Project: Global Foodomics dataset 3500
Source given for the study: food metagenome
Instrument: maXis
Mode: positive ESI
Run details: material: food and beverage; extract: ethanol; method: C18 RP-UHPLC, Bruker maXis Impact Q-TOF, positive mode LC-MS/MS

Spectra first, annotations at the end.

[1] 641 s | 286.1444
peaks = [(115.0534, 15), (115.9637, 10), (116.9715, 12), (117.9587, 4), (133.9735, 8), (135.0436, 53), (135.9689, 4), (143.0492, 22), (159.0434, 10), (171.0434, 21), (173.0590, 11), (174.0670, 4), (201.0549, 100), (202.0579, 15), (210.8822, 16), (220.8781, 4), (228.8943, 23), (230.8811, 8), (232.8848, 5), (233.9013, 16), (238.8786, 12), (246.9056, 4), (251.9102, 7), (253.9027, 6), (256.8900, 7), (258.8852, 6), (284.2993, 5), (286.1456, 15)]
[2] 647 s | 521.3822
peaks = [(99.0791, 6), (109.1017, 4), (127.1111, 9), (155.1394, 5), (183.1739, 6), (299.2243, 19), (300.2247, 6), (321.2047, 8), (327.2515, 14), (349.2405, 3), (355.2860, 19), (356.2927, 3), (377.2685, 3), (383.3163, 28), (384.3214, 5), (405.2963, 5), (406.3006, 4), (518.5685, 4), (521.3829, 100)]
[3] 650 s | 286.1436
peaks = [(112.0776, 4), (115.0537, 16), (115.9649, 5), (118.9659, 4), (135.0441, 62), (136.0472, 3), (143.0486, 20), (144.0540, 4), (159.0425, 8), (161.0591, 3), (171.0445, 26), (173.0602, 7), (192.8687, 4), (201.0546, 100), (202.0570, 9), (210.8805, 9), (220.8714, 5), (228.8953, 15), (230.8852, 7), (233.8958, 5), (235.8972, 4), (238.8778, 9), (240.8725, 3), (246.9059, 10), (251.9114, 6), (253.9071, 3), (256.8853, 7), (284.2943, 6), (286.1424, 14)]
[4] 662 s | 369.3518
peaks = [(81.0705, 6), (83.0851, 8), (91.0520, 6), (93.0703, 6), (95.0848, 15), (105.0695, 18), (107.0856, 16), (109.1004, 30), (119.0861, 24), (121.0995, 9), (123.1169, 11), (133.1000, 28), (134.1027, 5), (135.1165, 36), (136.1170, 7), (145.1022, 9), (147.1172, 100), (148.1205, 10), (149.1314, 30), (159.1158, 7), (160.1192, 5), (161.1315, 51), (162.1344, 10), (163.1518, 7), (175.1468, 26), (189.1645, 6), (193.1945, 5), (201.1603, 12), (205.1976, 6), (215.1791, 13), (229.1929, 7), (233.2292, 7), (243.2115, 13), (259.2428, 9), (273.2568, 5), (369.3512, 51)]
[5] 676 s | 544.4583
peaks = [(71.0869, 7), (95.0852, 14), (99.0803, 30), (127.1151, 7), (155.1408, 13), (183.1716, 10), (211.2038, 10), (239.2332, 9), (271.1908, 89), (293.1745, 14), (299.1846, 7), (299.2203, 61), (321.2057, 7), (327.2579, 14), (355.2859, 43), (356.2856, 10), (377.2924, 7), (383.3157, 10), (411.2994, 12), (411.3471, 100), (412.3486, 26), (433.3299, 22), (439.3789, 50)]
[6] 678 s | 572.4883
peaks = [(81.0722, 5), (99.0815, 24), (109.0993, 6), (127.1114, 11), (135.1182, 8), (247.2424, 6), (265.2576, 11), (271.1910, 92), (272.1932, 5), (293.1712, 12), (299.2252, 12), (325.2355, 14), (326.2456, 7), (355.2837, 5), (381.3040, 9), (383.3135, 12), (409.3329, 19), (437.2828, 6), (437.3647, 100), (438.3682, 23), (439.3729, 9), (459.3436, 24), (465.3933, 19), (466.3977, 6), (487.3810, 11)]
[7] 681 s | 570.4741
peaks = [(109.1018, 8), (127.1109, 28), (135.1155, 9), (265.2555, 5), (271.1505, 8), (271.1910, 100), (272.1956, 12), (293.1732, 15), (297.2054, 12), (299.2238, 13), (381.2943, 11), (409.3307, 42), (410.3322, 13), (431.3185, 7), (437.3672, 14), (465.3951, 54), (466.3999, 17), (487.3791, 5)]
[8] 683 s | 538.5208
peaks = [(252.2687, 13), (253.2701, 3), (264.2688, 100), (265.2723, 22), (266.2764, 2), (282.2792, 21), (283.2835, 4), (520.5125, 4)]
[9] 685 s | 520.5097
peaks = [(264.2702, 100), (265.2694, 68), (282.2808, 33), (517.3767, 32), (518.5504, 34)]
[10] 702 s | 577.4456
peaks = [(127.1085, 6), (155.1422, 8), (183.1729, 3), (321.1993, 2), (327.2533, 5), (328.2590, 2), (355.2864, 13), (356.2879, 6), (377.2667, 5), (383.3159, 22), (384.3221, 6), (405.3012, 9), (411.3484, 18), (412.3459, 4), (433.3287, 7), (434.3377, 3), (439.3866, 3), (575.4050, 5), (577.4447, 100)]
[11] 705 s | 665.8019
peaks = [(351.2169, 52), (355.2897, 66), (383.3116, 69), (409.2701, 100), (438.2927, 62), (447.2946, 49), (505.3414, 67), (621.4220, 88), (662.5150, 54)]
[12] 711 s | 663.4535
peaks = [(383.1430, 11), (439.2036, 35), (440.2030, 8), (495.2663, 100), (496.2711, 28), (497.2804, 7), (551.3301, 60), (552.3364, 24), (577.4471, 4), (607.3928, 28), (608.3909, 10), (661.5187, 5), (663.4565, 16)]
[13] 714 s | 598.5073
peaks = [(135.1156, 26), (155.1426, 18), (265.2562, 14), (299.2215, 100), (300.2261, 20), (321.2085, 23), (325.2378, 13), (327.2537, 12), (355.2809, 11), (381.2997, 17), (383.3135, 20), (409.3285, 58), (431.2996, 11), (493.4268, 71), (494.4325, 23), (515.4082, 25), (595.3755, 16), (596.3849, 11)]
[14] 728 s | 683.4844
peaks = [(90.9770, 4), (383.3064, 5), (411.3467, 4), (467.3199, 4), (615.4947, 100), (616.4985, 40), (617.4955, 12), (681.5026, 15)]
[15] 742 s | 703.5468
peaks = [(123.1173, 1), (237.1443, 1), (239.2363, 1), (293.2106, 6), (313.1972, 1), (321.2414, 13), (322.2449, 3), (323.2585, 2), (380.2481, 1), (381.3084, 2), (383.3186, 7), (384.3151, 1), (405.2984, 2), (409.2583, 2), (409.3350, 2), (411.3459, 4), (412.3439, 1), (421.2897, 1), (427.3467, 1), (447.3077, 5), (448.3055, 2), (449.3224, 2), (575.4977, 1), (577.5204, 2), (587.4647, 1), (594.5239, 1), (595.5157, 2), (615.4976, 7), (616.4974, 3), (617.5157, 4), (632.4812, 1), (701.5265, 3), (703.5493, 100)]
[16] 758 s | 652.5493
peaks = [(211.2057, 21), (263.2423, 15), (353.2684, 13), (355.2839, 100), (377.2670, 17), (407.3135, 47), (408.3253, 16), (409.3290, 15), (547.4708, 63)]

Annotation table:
1 (286.1444): The ion is C17H20NO3+.
Peaks: 115.0534 = C9H7+; 135.0436 = C8H7O2+; 143.0492 = C10H7O+; 159.0434 = C10H7O2+; 171.0434 = C11H7O2+; 173.0590 = C11H9O2+; 201.0549 = C12H9O3+; 286.1456 = C17H20NO3+ precursor
2 (521.3822): Ion C29H54NaO6+, likely [M+Na]+ of C29H54O6; structure open. Class: Glycerolipids.
Peaks: 109.1017 = C8H13+; 127.1111 = C8H15O+; 183.1739 = C12H23O+; 321.2047 = C17H30NaO4+; 383.3163 = C23H43O4+; 405.2963 = C23H42NaO4+; 521.3829 = C29H54NaO6+ precursor
3 (286.1436): The ion is C17H20NO3+. Class: Benzodioxoles.
Peaks: 115.0537 = C9H7+; 135.0441 = C8H7O2+; 143.0486 = C10H7O+; 171.0445 = C11H7O2+; 173.0602 = C11H9O2+; 201.0546 = C12H9O3+; 286.1424 = C17H20NO3+ precursor
4 (369.3518): The ion is C27H45+.
Peaks: 81.0705 = C6H9+; 83.0851 = C6H11+; 93.0703 = C7H9+; 95.0848 = C7H11+; 105.0695 = C8H9+; 107.0856 = C8H11+; 109.1004 = C8H13+; 119.0861 = C9H11+; 123.1169 = C9H15+; 133.1000 = C10H13+; 135.1165 = C10H15+; 147.1172 = C11H15+; 149.1314 = C11H17+; 159.1158 = C12H15+; 161.1315 = C12H17+; 175.1468 = C13H19+; 193.1945 = C14H25+; 215.1791 = C16H23+; 243.2115 = C18H27+; 259.2428 = C19H31+; 273.2568 = C20H33+; 369.3512 = C27H45+ precursor
5 (544.4583): Ion C31H62NO6+, likely [M+NH4]+ of C31H58O6; structure open. Class: Glycerolipids.
Peaks: 95.0852 = C7H11+; 99.0803 = C6H11O+; 271.1908 = C15H27O4+; 293.1745 = C17H25O4+; 299.1846 = C16H27O5+; 299.2203 = C17H31O4+; 383.3157 = C23H43O4+; 411.3471 = C25H47O4+; 439.3789 = C27H51O4+
6 (572.4883): No annotation.
7 (570.4741): The ion is C33H64NO6+. Class: Glycerolipids.
Peaks: 109.1018 = C8H13+; 127.1109 = C8H15O+; 271.1910 = C15H27O4+; 293.1732 = C17H25O4+; 297.2054 = C17H29O4+; 299.2238 = C20H29NO+•; 409.3307 = C25H45O4+
8 (538.5208): Lipid: Cer 18:1;O2/16:0 (C34H67NO3, [M+H]+). Double-bond positions are not determined.
Peaks: 252.2687 = C17H34N+; 264.2688 = C18H34N+; 282.2792 = C18H36NO+
9 (520.5097): Level 3: Cer 18:1;O2/16:0 | C34H67NO3 | [M+H-H2O]+.
10 (577.4456): Ion C33H62NaO6+, likely [M+Na]+ of C33H62O6; structure open. Class: Glycerolipids.
Peaks: 155.1422 = C10H19O+; 183.1729 = C12H23O+; 327.2533 = C19H35O4+; 377.2667 = C21H38NaO4+; 383.3159 = C23H43O4+; 411.3484 = C25H47O4+; 433.3287 = C25H46NaO4+; 577.4447 = C33H62NaO6+ precursor
11 (665.8019): No annotation.
12 (663.4535): Neutral formula C42H63O4P ([M+H]+); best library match Tris(2,4-di-tert-butylphenyl)phosphate, SMILES CC(C)(C)c1ccc(OP(=O)(Oc2ccc(C(C)(C)C)cc2C(C)(C)C)Oc2ccc(C(C)(C)C)cc2C(C)(C)C)c(C(C)(C)C)c1. Class: Organic acids and derivatives > Organic phosphoric acids and derivatives.
Peaks: 439.2036 = C26H32O4P+; 495.2663 = C30H40O4P+; 551.3301 = C34H48O4P+; 607.3928 = C38H56O4P+; 663.4565 = C42H64O4P+ precursor
13 (598.5073): Formula only (level 4): ion C35H68NO6+; adduct uncertain.
Peaks: 135.1156 = C10H15+; 155.1426 = C10H19O+; 299.2215 = C17H31O4+; 325.2378 = C19H33O4+; 327.2537 = C19H35O4+; 381.2997 = C23H41O4+; 383.3135 = C23H43O4+; 409.3285 = C25H45O4+
14 (683.4844): No confident match or formula.
15 (703.5468): Not annotated.
16 (652.5493): Ion C39H74NO6+, likely [M+NH4]+ of C39H70O6; structure open.
Peaks: 211.2057 = C14H27O+; 353.2684 = C21H37O4+; 355.2839 = C21H39O4+; 407.3135 = C25H43O4+; 409.3290 = C25H45O4+; 547.4708 = C35H63O4+
